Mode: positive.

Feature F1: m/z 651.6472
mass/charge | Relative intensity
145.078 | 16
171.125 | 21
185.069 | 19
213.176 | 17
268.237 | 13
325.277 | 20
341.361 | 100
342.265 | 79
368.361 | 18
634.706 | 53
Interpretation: Not annotated. It comes off at 62.7 min.

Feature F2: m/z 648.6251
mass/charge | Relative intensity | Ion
93.070 | 9 | C7H9+
95.085 | 7 | C7H11+
121.102 | 5 | C9H13+
164.887 | 6 | 
252.268 | 16 | C17H34N+
264.268 | 100 | C18H34N+
282.278 | 19 | C18H36NO+
337.119 | 6 | 
504.358 | 6 | 
602.089 | 6 | 
Interpretation: ceramide; Cer 18:1;O2/24:1; C42H81NO3; [M+H]+. It comes off at 63.7 min.

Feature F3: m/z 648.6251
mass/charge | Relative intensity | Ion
95.085 | 3 | 
109.101 | 2 | 
121.101 | 4 | 
135.116 | 2 | 
252.268 | 28 | C17H34N+
264.268 | 100 | C18H34N+
282.278 | 24 | C18H36NO+
292.299 | 3 | 
630.616 | 6 | C42H80NO2+ (H2O lost)
648.627 | 5 | C42H82NO3+ (precursor)
Interpretation: Lipid: Cer 18:1;O2/24:1 (C42H81NO3, [M+H]+). It comes off at 62.7 min.

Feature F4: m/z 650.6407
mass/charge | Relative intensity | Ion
95.085 | 4 | 
109.101 | 2 | 
266.283 | 21 | C18H36N+
284.294 | 41 | C18H38NO+
302.304 | 9 | C18H40NO2+
349.345 | 2 | 
366.372 | 3 | 
614.621 | 6 | C42H80NO+ (2 H2O lost)
632.631 | 100 | C42H82NO2+ (H2O lost)
650.638 | 8 | C42H84NO3+ (precursor)
Interpretation: C42H84NO3+; most likely C42H83NO3 as [M+H]+. No structure assigned. Likely class: Sphingolipids. (p = 1.00). It comes off at 62.0 min.

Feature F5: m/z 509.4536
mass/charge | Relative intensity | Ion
95.085 | 96 | C7H11+
97.101 | 55 | C7H13+
109.101 | 71 | C8H13+
111.117 | 29 | C8H15+
121.101 | 57 | C9H13+
123.116 | 42 | C9H15+
135.116 | 60 | C10H15+
149.132 | 39 | C11H17+
401.376 | 49 | 
419.387 | 100 | C28H51O2+ (C4H10O2 lost)
Interpretation: Ion formula C32H61O4+; adduct and structure open. (p = 0.92). It comes off at 62.2 min.

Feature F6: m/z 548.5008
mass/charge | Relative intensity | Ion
107.049 | 100 | C7H7O+
121.064 | 3 | 
149.059 | 45 | C9H9O2+
163.111 | 12 | C11H15O+
205.121 | 2 | 
219.174 | 4 | 
252.267 | 10 | C17H34N+
264.268 | 67 | C18H34N+
282.278 | 11 | C18H36NO+
337.239 | 2 | 
Interpretation: Cer 18:1;O2/17:2, C35H65NO3, [M+H]+; ceramide by its class-specific fragments. It comes off at 62.0 min.

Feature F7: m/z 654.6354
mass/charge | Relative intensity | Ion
95.085 | 4 | C7H11+
109.101 | 3 | 
254.283 | 5 | C17H36N+
266.283 | 35 | C18H36N+
284.294 | 45 | C18H38NO+
302.304 | 3 | 
352.356 | 3 | 
370.366 | 12 | C23H48NO2+
618.616 | 11 | C41H80NO2+ (2 H2O lost)
636.626 | 100 | C41H82NO3+ (H2O lost)
Interpretation: C41H84NO4+; most likely C41H83NO4 as [M+H]+. No structure assigned. Likely class: Sphingolipids. (p = 1.00). It comes off at 62.5 min.

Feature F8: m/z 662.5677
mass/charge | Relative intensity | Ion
95.085 | 9 | C7H11+
109.101 | 11 | C8H13+
131.084 | 8 | C10H11+
133.101 | 10 | C10H13+
203.178 | 16 | 
269.225 | 10 | C20H29+
287.236 | 14 | C20H31O+
341.303 | 100 | C21H41O3+
361.273 | 14 | C23H37O3+
435.791 | 7 | 
Interpretation: Tentative: DG 18:0_20:4 (C41H72O5, [M+NH4]+). (diacylglycerol). It comes off at 61.8 min.

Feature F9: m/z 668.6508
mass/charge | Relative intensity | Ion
95.085 | 3 | 
109.101 | 3 | 
254.283 | 3 | 
266.283 | 27 | C18H36N+
284.294 | 35 | C18H38NO+
311.294 | 2 | 
366.371 | 2 | 
384.382 | 10 | C24H50NO2+
632.631 | 10 | C42H82NO2+ (2 H2O lost)
650.642 | 100 | C42H84NO3+ (H2O lost)
Interpretation: C42H86NO4+; most likely C42H85NO4 as [M+H]+. No structure assigned. Likely class: Sphingolipids. (p = 1.00). It comes off at 63.5 min.

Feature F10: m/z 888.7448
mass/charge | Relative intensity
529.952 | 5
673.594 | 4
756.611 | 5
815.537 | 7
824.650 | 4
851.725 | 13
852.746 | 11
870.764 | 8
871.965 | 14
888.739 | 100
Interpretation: Unassigned. It comes off at 62.9 min.

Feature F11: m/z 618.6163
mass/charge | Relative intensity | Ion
252.287 | 2 | 
264.267 | 80 | C18H34N+
265.262 | 1 | 
282.253 | 9 | 
307.297 | 1 | 
308.313 | 1 | 
354.396 | 6 | 
588.656 | 15 | 
600.616 | 100 | 
601.341 | 3 | 
Interpretation: Cer 18:1;O2/23:0, C41H81NO3, [M+H-H2O]+; ceramide by its class-specific fragments. Double-bond positions are not determined. It comes off at 62.4 min.

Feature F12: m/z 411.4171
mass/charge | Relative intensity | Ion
95.085 | 37 | C7H11+
97.101 | 49 | C7H13+
103.075 | 76 | C5H11O2+
117.091 | 35 | C6H13O2+
121.101 | 35 | C9H13+
125.096 | 33 | C8H13O+
135.116 | 39 | C10H15+
139.111 | 37 | C9H15O+
149.132 | 38 | C11H17+
411.418 | 100 | C27H55O2+ (precursor)
Interpretation: C27H55O2+; most likely C27H54O2 as [M+H]+. No structure assigned. Likely class: Fatty Acyls. (p = 0.91). It comes off at 62.6 min.
Candidates for C27H54O2 [M+H]+, with the chance of each: Methyl hexacosanoate, CCCCCCCCCCCCCCCCCCCCCCCCCC(=O)OC 33% | 3-methylbutyl docosanoate, CCCCCCCCCCCCCCCCCCCCCC(=O)OCCC(C)C 3% | not listed 64%

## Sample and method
Organism: Mus musculus
Instrument: LTQ Orbitrap Velos
Run details: material: brain cortex; time: 2 days; extract: MPLEx chloroform/methanol, lipid phase; treatment: West Nile virus E218A mutant; strain: C57BL/6J; method: LC-MS/MS lipidomics, positive mode, C18 150 mm
Title: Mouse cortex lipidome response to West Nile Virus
